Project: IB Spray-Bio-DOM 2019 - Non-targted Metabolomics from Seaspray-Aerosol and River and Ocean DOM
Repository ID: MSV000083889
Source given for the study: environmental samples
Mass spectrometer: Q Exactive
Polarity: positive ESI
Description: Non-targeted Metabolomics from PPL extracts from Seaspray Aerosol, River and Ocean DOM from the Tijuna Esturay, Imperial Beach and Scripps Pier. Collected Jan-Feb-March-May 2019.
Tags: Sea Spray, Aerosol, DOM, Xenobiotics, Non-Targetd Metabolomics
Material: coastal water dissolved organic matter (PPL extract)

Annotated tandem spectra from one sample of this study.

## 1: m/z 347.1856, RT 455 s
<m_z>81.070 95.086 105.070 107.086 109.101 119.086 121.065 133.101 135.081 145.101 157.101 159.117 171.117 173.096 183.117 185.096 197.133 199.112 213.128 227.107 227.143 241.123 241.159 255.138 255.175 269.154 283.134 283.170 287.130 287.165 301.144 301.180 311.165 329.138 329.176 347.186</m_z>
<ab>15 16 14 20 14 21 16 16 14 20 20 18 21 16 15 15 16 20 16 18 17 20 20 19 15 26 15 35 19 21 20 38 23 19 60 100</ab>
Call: Composition C20H27O5+; not identified further. Confidence 1.00.
Peak assignments: 81.070 C6H9+; 95.086 C7H11+; 105.070 C8H9+; 107.086 C8H11+; 109.101 C8H13+; 119.086 C9H11+; 121.065 C8H9O+; 133.101 C10H13+; 135.081 C9H11O+; 145.101 C11H13+; 157.101 C12H13+ (loss of C8H14O5); 159.117 C12H15+ (loss of C8H12O5); 171.117 C13H15+ (loss of C7H12O5); 173.096 C12H13O+ (loss of C8H14O4); 183.117 C14H15+ (loss of C6H12O5); 185.096 C13H13O+ (loss of C7H14O4); 197.133 C15H17+ (loss of C5H10O5); 199.112 C14H15O+ (loss of C6H12O4); 213.128 C15H17O+ (loss of C5H10O4); 227.107 C15H15O2+ (loss of C5H12O3); 227.143 C16H19O+ (loss of C4H8O4); 241.123 C16H17O2+ (loss of C4H10O3); 241.159 C17H21O+ (loss of C3H6O4); 255.138 C17H19O2+ (loss of C3H8O3); 255.175 C18H23O+ (loss of C2H4O4); 269.154 C18H21O2+ (loss of C2H6O3); 283.134 C18H19O3+ (loss of C2H8O2); 283.170 C19H23O2+ (loss of CH2O2 + H2O); 287.165 C18H23O3+ (loss of C2H4O2); 301.144 C18H21O4+ (loss of C2H6O); 301.180 C19H25O3+ (loss of CH2O2); 311.165 C20H23O3+ (loss of 2 H2O); 329.176 C20H25O4+ (loss of H2O); 347.186 C20H27O5+ (precursor)

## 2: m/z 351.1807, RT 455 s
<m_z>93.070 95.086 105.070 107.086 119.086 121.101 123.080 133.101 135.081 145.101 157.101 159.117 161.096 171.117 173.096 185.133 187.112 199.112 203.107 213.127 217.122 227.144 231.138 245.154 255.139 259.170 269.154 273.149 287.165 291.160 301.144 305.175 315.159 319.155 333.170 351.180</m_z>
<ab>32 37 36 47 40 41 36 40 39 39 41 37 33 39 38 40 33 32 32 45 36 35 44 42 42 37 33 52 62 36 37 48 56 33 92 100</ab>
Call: Ion C19H27O6+, likely [M+H]+ of C19H26O6; structure open. Confidence 0.89.
Peak assignments: 93.070 C7H9+; 95.086 C7H11+; 105.070 C8H9+; 107.086 C8H11+; 119.086 C9H11+; 121.101 C9H13+; 123.080 C8H11O+; 133.101 C10H13+; 135.081 C9H11O+; 145.101 C11H13+; 157.101 C12H13+ (loss of C7H14O6); 159.117 C12H15+ (loss of C7H12O6); 161.096 C11H13O+ (loss of C8H14O5); 171.117 C13H15+ (loss of C6H12O6); 173.096 C12H13O+ (loss of C7H14O5); 185.133 C14H17+ (loss of C5H10O6); 187.112 C13H15O+ (loss of C6H12O5); 199.112 C14H15O+ (loss of C5H12O5); 203.107 C13H15O2+ (loss of C6H12O4); 213.127 C15H17O+ (loss of C4H10O5); 217.122 C14H17O2+ (loss of C5H10O4); 231.138 C15H19O2+ (loss of C4H8O4); 245.154 C16H21O2+ (loss of C3H6O4); 255.139 C17H19O2+ (loss of C2H8O4); 259.170 C17H23O2+ (loss of C2H4O4); 269.154 C18H21O2+ (loss of CH6O4); 273.149 C17H21O3+ (loss of C2H6O3); 287.165 C18H23O3+ (loss of CH2O2 + H2O); 291.160 C17H23O4+ (loss of C2H4O2); 301.144 C18H21O4+ (loss of CH6O2); 305.175 C18H25O4+ (loss of CH2O2); 315.159 C19H23O4+ (loss of 2 H2O); 319.155 C18H23O5+ (loss of CH4O); 333.170 C19H25O5+ (loss of H2O); 351.180 C19H27O6+ (precursor)

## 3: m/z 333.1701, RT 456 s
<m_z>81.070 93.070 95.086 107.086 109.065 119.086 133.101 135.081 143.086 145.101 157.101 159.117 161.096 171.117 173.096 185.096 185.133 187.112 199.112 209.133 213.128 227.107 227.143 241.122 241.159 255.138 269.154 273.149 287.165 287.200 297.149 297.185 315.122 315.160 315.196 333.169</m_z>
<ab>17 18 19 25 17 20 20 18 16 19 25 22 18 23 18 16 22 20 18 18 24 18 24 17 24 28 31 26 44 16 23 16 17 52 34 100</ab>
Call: Composition C19H25O5+; not identified further. Confidence 1.00.
Peak assignments: 81.070 C6H9+; 93.070 C7H9+; 95.086 C7H11+; 107.086 C8H11+; 109.065 C7H9O+; 119.086 C9H11+; 133.101 C10H13+; 135.081 C9H11O+ (loss of C10H14O4); 143.086 C11H11+ (loss of C8H14O5); 145.101 C11H13+ (loss of C8H12O5); 157.101 C12H13+ (loss of C7H12O5); 159.117 C12H15+ (loss of C7H10O5); 161.096 C11H13O+ (loss of C8H12O4); 171.117 C13H15+ (loss of C6H10O5); 173.096 C12H13O+ (loss of C7H12O4); 185.096 C13H13O+ (loss of C6H12O4); 185.133 C14H17+ (loss of C5H8O5); 187.112 C13H15O+ (loss of C6H10O4); 199.112 C14H15O+ (loss of C5H10O4); 209.133 C16H17+ (loss of C3H8O5); 213.128 C15H17O+ (loss of C4H8O4); 227.107 C15H15O2+ (loss of C4H10O3); 227.143 C16H19O+ (loss of C3H6O4); 241.122 C16H17O2+ (loss of C3H8O3); 241.159 C17H21O+ (loss of C2H4O4); 255.138 C17H19O2+ (loss of C2H6O3); 269.154 C18H21O2+ (loss of CH2O2 + H2O); 273.149 C17H21O3+ (loss of C2H4O2); 287.165 C18H23O3+ (loss of CH2O2); 297.149 C19H21O3+ (loss of 2 H2O); 315.160 C19H23O4+ (loss of H2O); 333.169 C19H25O5+ (precursor)

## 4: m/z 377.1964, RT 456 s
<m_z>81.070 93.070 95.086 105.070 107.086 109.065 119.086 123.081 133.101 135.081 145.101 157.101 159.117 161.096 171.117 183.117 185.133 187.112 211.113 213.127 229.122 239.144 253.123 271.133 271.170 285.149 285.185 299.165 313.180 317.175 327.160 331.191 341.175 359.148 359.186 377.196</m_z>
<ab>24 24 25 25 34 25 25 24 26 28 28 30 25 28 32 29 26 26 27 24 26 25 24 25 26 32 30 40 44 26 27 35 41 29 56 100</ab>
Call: Ion C21H29O6+, likely [M+H]+ of C21H28O6; structure open. Confidence 0.92.
Peak assignments: 81.070 C6H9+; 93.070 C7H9+; 95.086 C7H11+; 105.070 C8H9+; 107.086 C8H11+; 109.065 C7H9O+; 119.086 C9H11+; 123.081 C8H11O+; 133.101 C10H13+; 135.081 C9H11O+; 145.101 C11H13+; 157.101 C12H13+; 159.117 C12H15+; 161.096 C11H13O+; 171.117 C13H15+; 183.117 C14H15+ (loss of C7H14O6); 185.133 C14H17+ (loss of C7H12O6); 187.112 C13H15O+ (loss of C8H14O5); 211.113 C15H15O+ (loss of C6H14O5); 213.127 C15H17O+ (loss of C6H12O5); 229.122 C15H17O2+ (loss of C6H12O4); 239.144 C17H19O+ (loss of C4H10O5); 271.133 C17H19O3+ (loss of C4H10O3); 271.170 C18H23O2+ (loss of C3H6O4); 285.149 C18H21O3+ (loss of C3H8O3); 285.185 C19H25O2+ (loss of C2H4O4); 299.165 C19H23O3+ (loss of C2H6O3); 313.180 C20H25O3+ (loss of CH2O2 + H2O); 317.175 C19H25O4+ (loss of C2H4O2); 327.160 C20H23O4+ (loss of CH6O2); 331.191 C20H27O4+ (loss of CH2O2); 341.175 C21H25O4+ (loss of 2 H2O); 359.186 C21H27O5+ (loss of H2O); 377.196 C21H29O6+ (precursor)

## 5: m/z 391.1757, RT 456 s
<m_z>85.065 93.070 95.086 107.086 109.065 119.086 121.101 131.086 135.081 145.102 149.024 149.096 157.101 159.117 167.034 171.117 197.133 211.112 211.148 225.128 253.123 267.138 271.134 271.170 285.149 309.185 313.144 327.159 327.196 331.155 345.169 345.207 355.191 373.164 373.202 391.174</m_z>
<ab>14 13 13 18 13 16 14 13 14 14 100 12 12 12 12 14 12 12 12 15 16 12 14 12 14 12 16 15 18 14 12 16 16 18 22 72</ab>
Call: Ion C21H27O7+, likely [M+H]+ of C21H26O7; structure open. Confidence 0.77.
Peak assignments: 85.065 C5H9O+; 93.070 C7H9+; 95.086 C7H11+; 107.086 C8H11+; 109.065 C7H9O+; 119.086 C9H11+; 121.101 C9H13+; 131.086 C10H11+; 135.081 C9H11O+; 145.102 C11H13+; 149.024 C8H5O3+; 149.096 C10H13O+; 157.101 C12H13+; 159.117 C12H15+; 167.034 C8H7O4+; 171.117 C13H15+; 197.133 C15H17+ (loss of C6H10O7); 211.112 C15H15O+ (loss of C6H12O6); 211.148 C16H19+ (loss of C5H8O7); 225.128 C16H17O+ (loss of C5H10O6); 253.123 C17H17O2+ (loss of C4H10O5); 267.138 C18H19O2+ (loss of C3H8O5); 271.134 C17H19O3+ (loss of C4H8O4); 271.170 C18H23O2+ (loss of C3H4O5); 285.149 C18H21O3+ (loss of C3H6O4); 313.144 C19H21O4+ (loss of C2H6O3); 327.159 C20H23O4+ (loss of CH2O2 + H2O); 331.155 C19H23O5+ (loss of C2H4O2); 345.169 C20H25O5+ (loss of CH2O2); 373.164 C21H25O6+ (loss of H2O); 391.174 C21H27O7+ (precursor)

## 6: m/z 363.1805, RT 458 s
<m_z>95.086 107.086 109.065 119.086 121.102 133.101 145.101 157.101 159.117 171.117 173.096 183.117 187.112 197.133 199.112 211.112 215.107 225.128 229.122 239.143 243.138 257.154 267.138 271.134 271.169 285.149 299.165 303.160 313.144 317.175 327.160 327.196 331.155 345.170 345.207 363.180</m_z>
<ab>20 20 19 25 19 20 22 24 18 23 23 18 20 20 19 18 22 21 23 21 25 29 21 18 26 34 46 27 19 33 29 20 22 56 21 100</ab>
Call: Ion C20H27O6+, likely [M+H]+ of C20H26O6; structure open. Confidence 0.93.
Peak assignments: 95.086 C7H11+; 107.086 C8H11+; 109.065 C7H9O+; 119.086 C9H11+; 121.102 C9H13+; 133.101 C10H13+; 145.101 C11H13+; 157.101 C12H13+; 159.117 C12H15+; 171.117 C13H15+ (loss of C7H12O6); 173.096 C12H13O+ (loss of C8H14O5); 183.117 C14H15+ (loss of C6H12O6); 187.112 C13H15O+ (loss of C7H12O5); 197.133 C15H17+ (loss of C5H10O6); 199.112 C14H15O+ (loss of C6H12O5); 211.112 C15H15O+ (loss of C5H12O5); 215.107 C14H15O2+ (loss of C6H12O4); 225.128 C16H17O+ (loss of C4H10O5); 229.122 C15H17O2+ (loss of C5H10O4); 239.143 C17H19O+ (loss of C3H8O5); 243.138 C16H19O2+ (loss of C4H8O4); 257.154 C17H21O2+ (loss of C3H6O4); 267.138 C18H19O2+ (loss of C2H8O4); 271.134 C17H19O3+ (loss of C3H8O3); 271.169 C18H23O2+ (loss of C2H4O4); 285.149 C18H21O3+ (loss of C2H6O3); 299.165 C19H23O3+ (loss of CH2O2 + H2O); 303.160 C18H23O4+ (loss of C2H4O2); 313.144 C19H21O4+ (loss of CH6O2); 317.175 C19H25O4+ (loss of CH2O2); 327.160 C20H23O4+ (loss of 2 H2O); 331.155 C19H23O5+ (loss of CH4O); 345.170 C20H25O5+ (loss of H2O); 363.180 C20H27O6+ (precursor)

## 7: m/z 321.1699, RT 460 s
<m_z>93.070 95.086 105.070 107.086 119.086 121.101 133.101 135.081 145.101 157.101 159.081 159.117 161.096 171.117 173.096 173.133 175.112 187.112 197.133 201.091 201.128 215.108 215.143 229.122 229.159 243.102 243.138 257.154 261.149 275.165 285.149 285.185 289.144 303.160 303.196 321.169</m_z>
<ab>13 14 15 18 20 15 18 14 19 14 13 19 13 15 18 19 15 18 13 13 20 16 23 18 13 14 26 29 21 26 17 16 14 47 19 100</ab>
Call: Ion C18H25O5+, likely [M+H]+ of C18H24O5; structure open. Confidence 0.89.
Peak assignments: 93.070 C7H9+; 95.086 C7H11+; 105.070 C8H9+; 107.086 C8H11+; 119.086 C9H11+; 121.101 C9H13+; 133.101 C10H13+ (loss of C8H12O5); 135.081 C9H11O+ (loss of C9H14O4); 145.101 C11H13+ (loss of C7H12O5); 157.101 C12H13+ (loss of C6H12O5); 159.081 C11H11O+ (loss of C7H14O4); 159.117 C12H15+ (loss of C6H10O5); 161.096 C11H13O+ (loss of C7H12O4); 171.117 C13H15+ (loss of C5H10O5); 173.096 C12H13O+ (loss of C6H12O4); 173.133 C13H17+ (loss of C5H8O5); 175.112 C12H15O+ (loss of C6H10O4); 187.112 C13H15O+ (loss of C5H10O4); 197.133 C15H17+ (loss of C3H8O5); 201.091 C13H13O2+ (loss of C5H12O3); 201.128 C14H17O+ (loss of C4H8O4); 215.108 C14H15O2+ (loss of C4H10O3); 215.143 C15H19O+ (loss of C3H6O4); 229.122 C15H17O2+ (loss of C3H8O3); 229.159 C16H21O+ (loss of C2H4O4); 243.102 C15H15O3+ (loss of C3H10O2); 243.138 C16H19O2+ (loss of C2H6O3); 257.154 C17H21O2+ (loss of CH2O2 + H2O); 261.149 C16H21O3+ (loss of C2H4O2); 275.165 C17H23O3+ (loss of CH2O2); 285.149 C18H21O3+ (loss of 2 H2O); 289.144 C17H21O4+ (loss of CH4O); 303.160 C18H23O4+ (loss of H2O); 321.169 C18H25O5+ (precursor)

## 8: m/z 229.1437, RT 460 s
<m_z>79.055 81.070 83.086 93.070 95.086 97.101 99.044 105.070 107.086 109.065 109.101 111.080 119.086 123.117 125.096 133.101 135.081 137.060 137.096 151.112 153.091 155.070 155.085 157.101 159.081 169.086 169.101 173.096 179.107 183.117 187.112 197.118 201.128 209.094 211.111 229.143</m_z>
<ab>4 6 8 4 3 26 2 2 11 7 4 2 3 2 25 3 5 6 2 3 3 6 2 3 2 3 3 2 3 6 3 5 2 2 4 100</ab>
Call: Composition C12H21O4+; not identified further. Confidence 1.00.
Peak assignments: 79.055 C6H7+ (loss of C6H14O4); 81.070 C6H9+ (loss of C6H12O4); 83.086 C6H11+ (loss of C6H10O4); 93.070 C7H9+ (loss of C5H12O4); 95.086 C7H11+ (loss of C5H10O4); 97.101 C7H13+ (loss of C5H8O4); 99.044 C5H7O2+ (loss of C7H14O2); 105.070 C8H9+ (loss of C4H12O4); 107.086 C8H11+ (loss of C4H10O4); 109.065 C7H9O+ (loss of C5H12O3); 109.101 C8H13+ (loss of C4H8O4); 111.080 C7H11O+ (loss of C5H10O3); 119.086 C9H11+ (loss of C3H10O4); 123.117 C9H15+ (loss of C3H6O4); 125.096 C8H13O+ (loss of C4H8O3); 133.101 C10H13+ (loss of C2H8O4); 135.081 C9H11O+ (loss of C3H10O3); 137.096 C9H13O+ (loss of C3H8O3); 151.112 C10H15O+ (loss of C2H6O3); 153.091 C9H13O2+ (loss of C3H8O2); 155.070 C8H11O3+ (loss of C4H10O); 157.101 C12H13+ (loss of H8O4); 159.081 C11H11O+ (loss of CH10O3); 169.086 C9H13O3+ (loss of C3H8O); 179.107 C11H15O2+ (loss of CH6O2); 197.118 C11H17O3+ (loss of CH4O); 229.143 C12H21O4+ (precursor)

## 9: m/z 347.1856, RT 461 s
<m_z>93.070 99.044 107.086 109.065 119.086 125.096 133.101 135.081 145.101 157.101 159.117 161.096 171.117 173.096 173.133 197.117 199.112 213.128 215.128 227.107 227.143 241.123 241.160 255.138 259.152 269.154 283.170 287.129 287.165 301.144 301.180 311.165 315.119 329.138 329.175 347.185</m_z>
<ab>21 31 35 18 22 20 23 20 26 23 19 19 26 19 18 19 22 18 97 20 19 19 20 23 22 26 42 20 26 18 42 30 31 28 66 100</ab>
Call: Composition C20H27O5+; not identified further. Confidence 1.00.
Peak assignments: 93.070 C7H9+; 99.044 C5H7O2+; 107.086 C8H11+; 109.065 C7H9O+; 119.086 C9H11+; 125.096 C8H13O+; 133.101 C10H13+; 135.081 C9H11O+; 145.101 C11H13+; 157.101 C12H13+ (loss of C8H14O5); 159.117 C12H15+ (loss of C8H12O5); 161.096 C11H13O+ (loss of C9H14O4); 171.117 C13H15+ (loss of C7H12O5); 173.096 C12H13O+ (loss of C8H14O4); 173.133 C13H17+ (loss of C7H10O5); 197.117 C11H17O3+ (loss of C9H10O2); 199.112 C14H15O+ (loss of C6H12O4); 213.128 C15H17O+ (loss of C5H10O4); 215.128 C11H19O4+ (loss of C9H8O); 227.107 C15H15O2+ (loss of C5H12O3); 227.143 C16H19O+ (loss of C4H8O4); 241.123 C16H17O2+ (loss of C4H10O3); 241.160 C17H21O+ (loss of C3H6O4); 255.138 C17H19O2+ (loss of C3H8O3); 269.154 C18H21O2+ (loss of C2H6O3); 283.170 C19H23O2+ (loss of CH2O2 + H2O); 287.129 C17H19O4+ (loss of C3H8O); 287.165 C18H23O3+ (loss of C2H4O2); 301.144 C18H21O4+ (loss of C2H6O); 301.180 C19H25O3+ (loss of CH2O2); 311.165 C20H23O3+ (loss of 2 H2O); 329.175 C20H25O4+ (loss of H2O); 347.185 C20H27O5+ (precursor)

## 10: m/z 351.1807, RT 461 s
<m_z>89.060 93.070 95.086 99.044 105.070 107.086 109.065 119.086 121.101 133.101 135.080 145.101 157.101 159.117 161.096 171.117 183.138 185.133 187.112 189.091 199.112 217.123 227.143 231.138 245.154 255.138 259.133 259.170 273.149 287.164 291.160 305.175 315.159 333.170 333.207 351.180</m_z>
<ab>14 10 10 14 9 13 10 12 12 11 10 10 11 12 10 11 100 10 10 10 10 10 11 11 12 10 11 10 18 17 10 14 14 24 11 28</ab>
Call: Ion C19H27O6+, likely [M+H]+ of C19H26O6; structure open. Confidence 0.91.
Peak assignments: 89.060 C4H9O2+; 93.070 C7H9+; 95.086 C7H11+; 99.044 C5H7O2+; 105.070 C8H9+; 107.086 C8H11+; 109.065 C7H9O+; 119.086 C9H11+; 121.101 C9H13+; 133.101 C10H13+; 135.080 C9H11O+; 145.101 C11H13+; 157.101 C12H13+ (loss of C7H14O6); 159.117 C12H15+ (loss of C7H12O6); 161.096 C11H13O+ (loss of C8H14O5); 171.117 C13H15+ (loss of C6H12O6); 183.138 C11H19O2+ (loss of C8H8O4); 185.133 C14H17+ (loss of C5H10O6); 187.112 C13H15O+ (loss of C6H12O5); 189.091 C12H13O2+ (loss of C7H14O4); 199.112 C14H15O+ (loss of C5H12O5); 217.123 C14H17O2+ (loss of C5H10O4); 227.143 C16H19O+ (loss of C3H8O5); 231.138 C15H19O2+ (loss of C4H8O4); 245.154 C16H21O2+ (loss of C3H6O4); 255.138 C17H19O2+ (loss of C2H8O4); 259.133 C16H19O3+ (loss of C3H8O3); 259.170 C17H23O2+ (loss of C2H4O4); 273.149 C17H21O3+ (loss of C2H6O3); 287.164 C18H23O3+ (loss of CH2O2 + H2O); 291.160 C17H23O4+ (loss of C2H4O2); 305.175 C18H25O4+ (loss of CH2O2); 315.159 C19H23O4+ (loss of 2 H2O); 333.170 C19H25O5+ (loss of H2O); 351.180 C19H27O6+ (precursor)

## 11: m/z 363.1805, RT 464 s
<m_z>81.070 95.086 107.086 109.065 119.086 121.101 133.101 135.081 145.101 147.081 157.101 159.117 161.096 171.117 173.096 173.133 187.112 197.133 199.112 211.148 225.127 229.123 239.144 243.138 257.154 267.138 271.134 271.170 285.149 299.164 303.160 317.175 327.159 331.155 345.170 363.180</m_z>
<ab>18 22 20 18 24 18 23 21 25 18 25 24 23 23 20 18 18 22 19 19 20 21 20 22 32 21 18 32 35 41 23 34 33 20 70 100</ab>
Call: Composition C20H27O6+; not identified further. Confidence 1.00.
Peak assignments: 81.070 C6H9+; 95.086 C7H11+; 107.086 C8H11+; 109.065 C7H9O+; 119.086 C9H11+; 121.101 C9H13+; 133.101 C10H13+; 135.081 C9H11O+; 145.101 C11H13+; 147.081 C10H11O+; 157.101 C12H13+; 159.117 C12H15+; 161.096 C11H13O+; 171.117 C13H15+ (loss of C7H12O6); 173.096 C12H13O+ (loss of C8H14O5); 173.133 C13H17+ (loss of C7H10O6); 187.112 C13H15O+ (loss of C7H12O5); 197.133 C15H17+ (loss of C5H10O6); 199.112 C14H15O+ (loss of C6H12O5); 211.148 C16H19+ (loss of C4H8O6); 225.127 C16H17O+ (loss of C4H10O5); 229.123 C15H17O2+ (loss of C5H10O4); 239.144 C17H19O+ (loss of C3H8O5); 243.138 C16H19O2+ (loss of C4H8O4); 257.154 C17H21O2+ (loss of C3H6O4); 267.138 C18H19O2+ (loss of C2H8O4); 271.134 C17H19O3+ (loss of C3H8O3); 271.170 C18H23O2+ (loss of C2H4O4); 285.149 C18H21O3+ (loss of C2H6O3); 299.164 C19H23O3+ (loss of CH2O2 + H2O); 303.160 C18H23O4+ (loss of C2H4O2); 317.175 C19H25O4+ (loss of CH2O2); 327.159 C20H23O4+ (loss of 2 H2O); 331.155 C19H23O5+ (loss of CH4O); 345.170 C20H25O5+ (loss of H2O); 363.180 C20H27O6+ (precursor)

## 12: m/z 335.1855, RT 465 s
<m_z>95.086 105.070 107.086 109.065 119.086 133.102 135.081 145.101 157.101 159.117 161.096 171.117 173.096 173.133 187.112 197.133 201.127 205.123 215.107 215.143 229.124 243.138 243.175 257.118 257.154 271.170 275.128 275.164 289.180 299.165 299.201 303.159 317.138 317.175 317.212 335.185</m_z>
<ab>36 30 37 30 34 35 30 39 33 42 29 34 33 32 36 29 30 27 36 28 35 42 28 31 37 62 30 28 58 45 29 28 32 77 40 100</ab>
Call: Composition C19H27O5+; not identified further. Confidence 1.00.
Peak assignments: 95.086 C7H11+; 105.070 C8H9+; 107.086 C8H11+; 109.065 C7H9O+; 119.086 C9H11+; 133.102 C10H13+; 135.081 C9H11O+; 145.101 C11H13+ (loss of C8H14O5); 157.101 C12H13+ (loss of C7H14O5); 159.117 C12H15+ (loss of C7H12O5); 161.096 C11H13O+ (loss of C8H14O4); 171.117 C13H15+ (loss of C6H12O5); 173.096 C12H13O+ (loss of C7H14O4); 173.133 C13H17+ (loss of C6H10O5); 187.112 C13H15O+ (loss of C6H12O4); 197.133 C15H17+ (loss of C4H10O5); 201.127 C14H17O+ (loss of C5H10O4); 205.123 C13H17O2+ (loss of C6H10O3); 215.107 C14H15O2+ (loss of C5H12O3); 215.143 C15H19O+ (loss of C4H8O4); 243.138 C16H19O2+ (loss of C3H8O3); 243.175 C17H23O+ (loss of C2H4O4); 257.118 C16H17O3+ (loss of C3H10O2); 257.154 C17H21O2+ (loss of C2H6O3); 271.170 C18H23O2+ (loss of CH2O2 + H2O); 275.128 C16H19O4+ (loss of C3H8O); 275.164 C17H23O3+ (loss of C2H4O2); 289.180 C18H25O3+ (loss of CH2O2); 299.165 C19H23O3+ (loss of 2 H2O); 303.159 C18H23O4+ (loss of CH4O); 317.175 C19H25O4+ (loss of H2O); 335.185 C19H27O5+ (precursor)
